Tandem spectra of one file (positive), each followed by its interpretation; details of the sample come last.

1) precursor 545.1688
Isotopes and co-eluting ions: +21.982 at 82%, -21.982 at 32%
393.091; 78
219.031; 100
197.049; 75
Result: Formula C24H23F3N8O2S ([M+H]+), rings plus double bonds: 16. No structure assigned. Observed at 652 s. Collision energy 35.
Peak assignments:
219.031: C9H4FN4O2+
393.091: C19H14FN6OS+ (loss of C5H10F2N2O)

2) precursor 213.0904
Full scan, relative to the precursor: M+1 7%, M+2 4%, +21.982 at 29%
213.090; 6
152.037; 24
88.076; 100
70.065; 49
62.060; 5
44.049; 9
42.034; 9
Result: Ion formula C6H17N2O4S+; adduct and structure open. Class: Organic sulfonic acids and derivatives. Observed at 659 s. Collision energy 35.
Peak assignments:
42.034: C2H4N+ (loss of C4H13NO4S)
44.049: C2H6N+ (loss of C4H11NO4S)
62.060: C2H8NO+ (loss of C4H9NO3S)
70.065: C4H8N+ (loss of C2H9NO4S)
88.076: C4H10NO+ (loss of C2H7NO3S)
152.037: C4H10NO3S+ (loss of C2H7NO)
213.090: C6H17N2O4S+ (precursor)

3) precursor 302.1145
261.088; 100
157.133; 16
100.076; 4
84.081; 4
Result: Ion formula C10H21N3NaO4S+; adduct and structure open. Another ion of the same compound would help confirm this. Observed at 660 s. Collision energy 35.
Peak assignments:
157.133: C8H17N2O+ (loss of C2H4NNaO3S)
261.088: C8H18N2NaO4S+ (loss of C2H3N)

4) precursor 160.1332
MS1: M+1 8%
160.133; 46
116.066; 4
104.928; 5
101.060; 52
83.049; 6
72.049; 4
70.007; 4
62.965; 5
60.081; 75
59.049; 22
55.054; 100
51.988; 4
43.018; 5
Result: Ion formula C8H18NO2+; adduct and structure open. Observed at 693 s. Collision energy 35.
Peak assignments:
43.018: C2H3O+ (loss of C6H15NO)
55.054: C4H7+ (loss of C4H11NO2)
59.049: C3H7O+ (loss of C5H11NO)
60.081: C3H10N+ (loss of C5H8O2)
83.049: C5H7O+ (loss of C3H11NO)
101.060: C5H9O2+ (loss of C3H9N)
160.133: C8H18NO2+ (precursor)

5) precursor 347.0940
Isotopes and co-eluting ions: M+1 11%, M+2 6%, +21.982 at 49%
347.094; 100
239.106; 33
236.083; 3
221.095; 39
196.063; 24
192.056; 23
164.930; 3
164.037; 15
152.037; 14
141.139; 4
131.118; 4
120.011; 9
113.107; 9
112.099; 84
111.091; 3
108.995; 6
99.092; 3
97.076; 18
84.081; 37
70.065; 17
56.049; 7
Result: Ion C10H23N2O7S2+, likely [M+H]+ of C10H22N2O7S2; structure open. Class: Diazinanes. Observed at 695 s. Collision energy 35.
Ranked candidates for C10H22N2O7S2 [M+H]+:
O=S(=O)(O)CCOCCN1CCN(CCS(=O)(=O)O)CC1 (in silico), p=0.21
O=S(=O)(O)CCOS(=O)(=O)CCN1CCN(CCO)CC1, p=0.05
none of these, p=0.74
Peak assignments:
56.049: C3H6N+
70.065: C4H8N+
84.081: C5H10N+
97.076: C5H9N2+
108.995: C2H5O3S+
113.107: C6H13N2+
120.011: C3H6NO2S+
131.118: C6H15N2O+
141.139: C8H17N2+
152.037: C4H10NO3S+ (loss of C6H13NO4S)
164.037: C5H10NO3S+ (loss of C5H13NO4S)
196.063: C6H14NO4S+ (loss of C4H9NO3S)
221.095: C8H17N2O3S+ (loss of C2H6O4S)
239.106: C8H19N2O4S+ (loss of C2H4O3S)
347.094: C10H23N2O7S2+ (precursor)

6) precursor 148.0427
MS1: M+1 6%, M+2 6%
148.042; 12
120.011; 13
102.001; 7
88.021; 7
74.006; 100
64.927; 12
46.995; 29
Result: Ion formula C5H10NO2S+; adduct and structure open. Observed at 698 s. Collision energy 35.
Peak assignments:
46.995: CH3S+ (loss of C4H7NO2)
74.006: C2H4NS+ (loss of C3H6O2)
88.021: C3H6NS+ (loss of C2H4O2)
102.001: C3H4NOS+ (loss of C2H6O)
120.011: C3H6NO2S+ (loss of C2H4)
148.042: C5H10NO2S+ (precursor)

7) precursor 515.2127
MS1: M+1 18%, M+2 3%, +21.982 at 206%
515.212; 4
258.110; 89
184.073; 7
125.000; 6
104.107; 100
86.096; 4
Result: Ion formula C16H41N2O12P2+; adduct and structure open. Class: Glycerophospholipids. Observed at 710 s. Collision energy 35.
Peak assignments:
104.107: C5H14NO+
125.000: C2H6O4P+
184.073: C5H15NO4P+
258.110: C8H21NO6P+
515.212: C16H41N2O12P2+ (precursor)

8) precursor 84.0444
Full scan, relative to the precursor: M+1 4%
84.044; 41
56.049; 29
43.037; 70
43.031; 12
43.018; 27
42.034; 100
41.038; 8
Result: Ion formula C4H6NO+; adduct and structure open. Possibly formed in the source. Observed at 714 s. Collision energy 35.
Peak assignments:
41.038: C3H5+ (loss of HNCO)
42.034: C2H4N+ (loss of C2H2O)
43.018: C2H3O+ (loss of C2H3N)
56.049: C3H6N+ (loss of CO)
84.044: C4H6NO+ (precursor)

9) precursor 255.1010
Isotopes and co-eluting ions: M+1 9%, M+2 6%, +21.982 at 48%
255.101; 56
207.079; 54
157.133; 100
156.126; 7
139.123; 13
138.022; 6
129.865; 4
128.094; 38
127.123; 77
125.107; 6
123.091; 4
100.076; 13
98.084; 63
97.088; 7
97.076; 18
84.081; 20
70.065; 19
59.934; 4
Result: C8H19N2O5S+ fits the precursor and fragments; [M+H]+ of C8H18N2O5S. Structure not assigned. Observed at 717 s. Collision energy 35.
Peak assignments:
70.065: C4H8N+ (loss of C4H11NO5S)
84.081: C5H10N+ (loss of C3H9NO5S)
97.076: C5H9N2+ (loss of C3H10O5S)
100.076: C5H10NO+ (loss of C3H9NO4S)
123.091: C7H11N2+ (loss of CH8O5S)
125.107: C7H13N2+ (loss of CH6O5S)
127.123: C7H15N2+ (loss of CH4O5S)
138.022: C3H8NO3S+ (loss of C5H11NO2)
139.123: C8H15N2+ (loss of H4O5S)
157.133: C8H17N2O+ (loss of H2O4S)
207.079: C7H15N2O3S+ (loss of CH4O2)
255.101: C8H19N2O5S+ (precursor)

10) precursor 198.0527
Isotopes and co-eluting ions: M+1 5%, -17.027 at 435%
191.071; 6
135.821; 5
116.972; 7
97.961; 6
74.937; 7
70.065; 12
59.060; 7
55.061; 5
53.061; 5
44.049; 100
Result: Ion formula C5H13NO5P+; adduct and structure open. Another ion of the same compound would help confirm this. Observed at 722 s. Collision energy 35.
Peak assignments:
44.049: C2H6N+ (loss of C3H7O5P)
70.065: C4H8N+ (loss of CH5O5P)

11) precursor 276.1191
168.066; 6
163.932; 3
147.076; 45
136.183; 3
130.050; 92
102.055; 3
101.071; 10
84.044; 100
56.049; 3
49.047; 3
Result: Ion formula C10H18N3O6+; adduct and structure open. Class: Carboxylic acids and derivatives. Observed at 763 s. Collision energy 35.
Peak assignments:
84.044: C4H6NO+ (loss of C6H12N2O5)
101.071: C4H9N2O+ (loss of C6H9NO5)
130.050: C5H8NO3+ (loss of C5H10N2O3)
147.076: C5H11N2O3+ (loss of C5H7NO3)
168.066: C8H10NO3+ (loss of C2H8N2O3)

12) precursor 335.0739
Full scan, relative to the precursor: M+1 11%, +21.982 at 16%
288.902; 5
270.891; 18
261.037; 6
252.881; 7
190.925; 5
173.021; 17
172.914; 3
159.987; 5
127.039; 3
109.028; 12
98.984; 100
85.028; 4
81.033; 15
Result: Ion C9H20O11P+, likely [M+H]+ of C9H19O11P; structure open. Class: Glycerophospholipids. Observed at 766 s. Collision energy 35.
Ranked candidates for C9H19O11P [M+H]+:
Glycerylphosphoinositol, O=P(O)(OCC(O)CO)OC1C(O)C(O)C(O)C(O)C1O, p=0.39
O=P(O)(OCC(O)CO)OC1OC(CO)C(O)C(O)C1O, p=0.04
O=P(O)(OC(CO)CO)OC1C(O)C(O)C(O)C(O)C1O (in silico), p=0.03
none of these, p=0.54
Peak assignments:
81.033: C5H5O+
98.984: H4O4P+
109.028: C6H5O2+
173.021: C3H10O6P+ (loss of C6H10O5)
261.037: C6H14O9P+ (loss of C3H6O2)

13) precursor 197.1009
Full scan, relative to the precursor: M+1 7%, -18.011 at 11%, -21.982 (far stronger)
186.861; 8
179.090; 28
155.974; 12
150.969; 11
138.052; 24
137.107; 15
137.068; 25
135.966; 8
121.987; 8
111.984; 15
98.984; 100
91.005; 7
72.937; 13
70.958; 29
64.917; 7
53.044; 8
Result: Ion C6H14N4NaO2+, likely [M+Na]+ of C6H14N4O2; structure open. Class: Carboxylic acids and derivatives. Observed at 766 s. Collision energy 35.
Ranked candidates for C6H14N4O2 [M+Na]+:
Arginine, NC(N)=NCCCC(N)C(=O)O, p=0.38
none of these, p=0.62
Peak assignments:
137.068: C5H10N2NaO+ (loss of CH4N2O)
138.052: C5H9NNaO2+ (loss of CH5N3)
179.090: C6H12N4NaO+ (loss of H2O)

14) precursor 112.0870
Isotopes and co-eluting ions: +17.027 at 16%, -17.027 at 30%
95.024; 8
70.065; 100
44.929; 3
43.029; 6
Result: Ion C5H10N3+, likely [M+H]+ of C5H9N3; structure open. Observed at 770 s. Collision energy 35.
Ranked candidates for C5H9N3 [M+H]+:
2,5-dihydropyrrole-1-carboximidamide, N=C(N)N1CC=CC1, p=0.16
6-methyl-4,5-dihydropyrimidin-2-amine, CC1=NC(N)=NCC1, p=0.06
none of these, p=0.78
Peak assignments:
70.065: C4H8N+ (loss of CH2N2)

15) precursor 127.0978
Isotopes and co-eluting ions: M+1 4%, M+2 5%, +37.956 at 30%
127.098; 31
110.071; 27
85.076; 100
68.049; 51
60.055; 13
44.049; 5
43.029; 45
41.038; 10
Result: Ion C5H11N4+, likely [M+H]+ of C5H10N4; structure open. Observed at 771 s. Collision energy 35.
Ranked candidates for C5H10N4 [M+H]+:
2-(3-cyanopropyl)guanidine, N#CCCCN=C(N)N, p=0.50
CC1CC=NN1C(=N)N (in silico), p=0.03
none of these, p=0.47
Peak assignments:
41.038: C3H5+ (loss of C2H6N4)
44.049: C2H6N+ (loss of C3H5N3)
68.049: C4H6N+ (loss of CH5N3)
85.076: C4H9N2+ (loss of CH2N2)
110.071: C5H8N3+ (loss of NH3)
127.098: C5H11N4+ (precursor)

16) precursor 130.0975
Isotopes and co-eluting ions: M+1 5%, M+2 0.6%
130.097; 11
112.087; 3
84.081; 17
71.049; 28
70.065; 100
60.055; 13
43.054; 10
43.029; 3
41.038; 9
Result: Ion formula C5H12N3O+; adduct and structure open. Possibly formed in the source. Observed at 773 s. Collision energy 35.
Peak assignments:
41.038: C3H5+ (loss of C2H7N3O)
43.054: C3H7+ (loss of C2H5N3O)
70.065: C4H8N+ (loss of CH4N2O)
71.049: C4H7O+ (loss of CH5N3)
130.097: C5H12N3O+ (precursor)

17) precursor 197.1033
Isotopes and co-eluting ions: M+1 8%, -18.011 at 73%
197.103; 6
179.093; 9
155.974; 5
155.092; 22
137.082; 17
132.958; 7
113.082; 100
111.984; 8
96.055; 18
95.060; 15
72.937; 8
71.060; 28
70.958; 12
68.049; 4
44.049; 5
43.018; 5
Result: Ion C8H13N4O2+, likely [M+H]+ of C8H12N4O2; structure open. Observed at 901 s. Collision energy 35.
Peak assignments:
43.018: C2H3O+ (loss of C6H10N4O)
44.049: C2H6N+ (loss of C6H7N3O2)
71.060: C3H7N2+ (loss of C5H6N2O2)
95.060: C5H7N2+ (loss of C3H6N2O2)
96.055: C4H6N3+ (loss of C4H7NO2)
113.082: C4H9N4+ (loss of C4H4O2)
137.082: C6H9N4+ (loss of C2H4O2)
155.092: C6H11N4O+ (loss of C2H2O)
179.093: C8H11N4O+ (loss of H2O)
197.103: C8H13N4O2+ (precursor)

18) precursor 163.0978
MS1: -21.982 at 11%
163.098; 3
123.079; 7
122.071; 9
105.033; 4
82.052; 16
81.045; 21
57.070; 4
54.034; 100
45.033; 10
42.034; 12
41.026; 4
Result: Ion formula C8H11N4+; adduct and structure open. Observed at 904 s. Collision energy 35.
Peak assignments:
42.034: C2H4N+ (loss of C6H7N3)
54.034: C3H4N+ (loss of C5H7N3)
81.045: C4H5N2+ (loss of C4H6N2)
122.071: C6H8N3+ (loss of C2H3N)
163.098: C8H11N4+ (precursor)

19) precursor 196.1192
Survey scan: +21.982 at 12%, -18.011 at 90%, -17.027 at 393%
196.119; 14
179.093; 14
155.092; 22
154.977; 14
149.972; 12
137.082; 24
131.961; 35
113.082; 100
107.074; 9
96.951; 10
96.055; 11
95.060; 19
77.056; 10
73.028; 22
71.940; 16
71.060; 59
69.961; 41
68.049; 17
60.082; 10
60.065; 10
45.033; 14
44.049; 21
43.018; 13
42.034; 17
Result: Ion formula C8H14N5O+; adduct and structure open. Another ion of the same compound would help confirm this. Observed at 906 s. Collision energy 35.
Peak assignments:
42.034: C2H4N+ (loss of C6H10N4O)
43.018: C2H3O+ (loss of C6H11N5)
44.049: C2H6N+ (loss of C6H8N4O)
45.033: C2H5O+ (loss of C6H9N5)
60.082: C3H10N+ (loss of C5H4N4O)
68.049: C4H6N+ (loss of C4H8N4O)
71.060: C3H7N2+ (loss of C5H7N3O)
95.060: C5H7N2+ (loss of C3H7N3O)
96.055: C4H6N3+ (loss of C4H8N2O)
113.082: C4H9N4+ (loss of C4H5NO)
137.082: C6H9N4+ (loss of C2H5NO)
155.092: C6H11N4O+ (loss of C2H3N)
179.093: C8H11N4O+ (loss of NH3)
196.119: C8H14N5O+ (precursor)

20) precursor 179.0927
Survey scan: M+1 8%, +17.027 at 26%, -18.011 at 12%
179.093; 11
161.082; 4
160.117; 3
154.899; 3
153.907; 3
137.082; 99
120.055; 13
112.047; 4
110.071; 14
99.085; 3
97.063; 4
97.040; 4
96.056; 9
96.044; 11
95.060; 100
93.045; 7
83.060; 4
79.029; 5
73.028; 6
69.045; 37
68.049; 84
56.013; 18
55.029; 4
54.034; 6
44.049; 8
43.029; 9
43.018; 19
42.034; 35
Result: Ion formula C8H11N4O+; adduct and structure open. Observed at 907 s. Collision energy 35.
Peak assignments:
42.034: C2H4N+ (loss of C6H7N3O)
43.018: C2H3O+ (loss of C6H8N4)
44.049: C2H6N+ (loss of C6H5N3O)
54.034: C3H4N+ (loss of C5H7N3O)
55.029: C2H3N2+ (loss of C6H8N2O)
56.013: C2H2NO+ (loss of C6H9N3)
68.049: C4H6N+ (loss of C4H5N3O)
69.045: C3H5N2+ (loss of C5H6N2O)
79.029: C4H3N2+ (loss of C4H8N2O)
93.045: C5H5N2+ (loss of C3H6N2O)
95.060: C5H7N2+ (loss of C3H4N2O)
96.044: C5H6NO+ (loss of C3H5N3)
96.056: C4H6N3+ (loss of C4H5NO)
97.040: C4H5N2O+ (loss of C4H6N2)
110.071: C5H8N3+ (loss of C3H3NO)
120.055: C6H6N3+ (loss of C2H5NO)
137.082: C6H9N4+ (loss of C2H2O)
179.093: C8H11N4O+ (precursor)

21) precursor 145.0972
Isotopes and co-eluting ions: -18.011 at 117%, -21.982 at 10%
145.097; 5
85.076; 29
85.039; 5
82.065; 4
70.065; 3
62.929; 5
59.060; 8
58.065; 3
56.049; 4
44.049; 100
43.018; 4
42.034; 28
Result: Ion C6H13N2O2+, likely [M+H]+ of C6H12N2O2; structure open. Observed at 910 s. Collision energy 35.
Peak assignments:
42.034: C2H4N+ (loss of C4H9NO2)
43.018: C2H3O+ (loss of C4H10N2O)
44.049: C2H6N+ (loss of C4H7NO2)
59.060: C2H7N2+ (loss of C4H6O2)
82.065: C5H8N+ (loss of CH5NO2)
85.039: C3H5N2O+ (loss of C3H8O)
85.076: C4H9N2+ (loss of C2H4O2)
145.097: C6H13N2O2+ (precursor)

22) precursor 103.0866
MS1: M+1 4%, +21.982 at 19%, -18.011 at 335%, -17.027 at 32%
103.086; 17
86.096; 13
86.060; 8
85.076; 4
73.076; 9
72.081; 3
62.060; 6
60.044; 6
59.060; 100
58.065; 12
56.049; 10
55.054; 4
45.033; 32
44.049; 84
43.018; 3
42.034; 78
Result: Ion C4H11N2O+, likely [M+H]+ of C4H10N2O; structure open. Observed at 911 s. Collision energy 35.
Ranked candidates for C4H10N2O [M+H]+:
N'-(2-hydroxyethyl)ethanimidamide, CC(N)=NCCO, p=0.21
2-(2-aminoethylideneamino)ethanol, NCC=NCCO, p=0.04
none of these, p=0.75
Peak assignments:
42.034: C2H4N+ (loss of C2H7NO)
44.049: C2H6N+ (loss of C2H5NO)
45.033: C2H5O+ (loss of C2H6N2)
56.049: C3H6N+ (loss of CH5NO)
58.065: C3H8N+ (loss of CH3NO)
59.060: C2H7N2+ (loss of C2H4O)
60.044: C2H6NO+ (loss of C2H5N)
62.060: C2H8NO+ (loss of C2H3N)
73.076: C3H9N2+ (loss of CH2O)
85.076: C4H9N2+ (loss of H2O)
86.060: C4H8NO+ (loss of NH3)
103.086: C4H11N2O+ (precursor)

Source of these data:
Organism: Homo sapiens
MS platform: Thermo Orbitrap Fusion Lumos Tribrid
Method: HILIC positive mode
Material: CAR-T cells
Health: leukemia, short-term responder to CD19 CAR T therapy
Treatment: untreated control
This injection: outcome: Short term responders
Study: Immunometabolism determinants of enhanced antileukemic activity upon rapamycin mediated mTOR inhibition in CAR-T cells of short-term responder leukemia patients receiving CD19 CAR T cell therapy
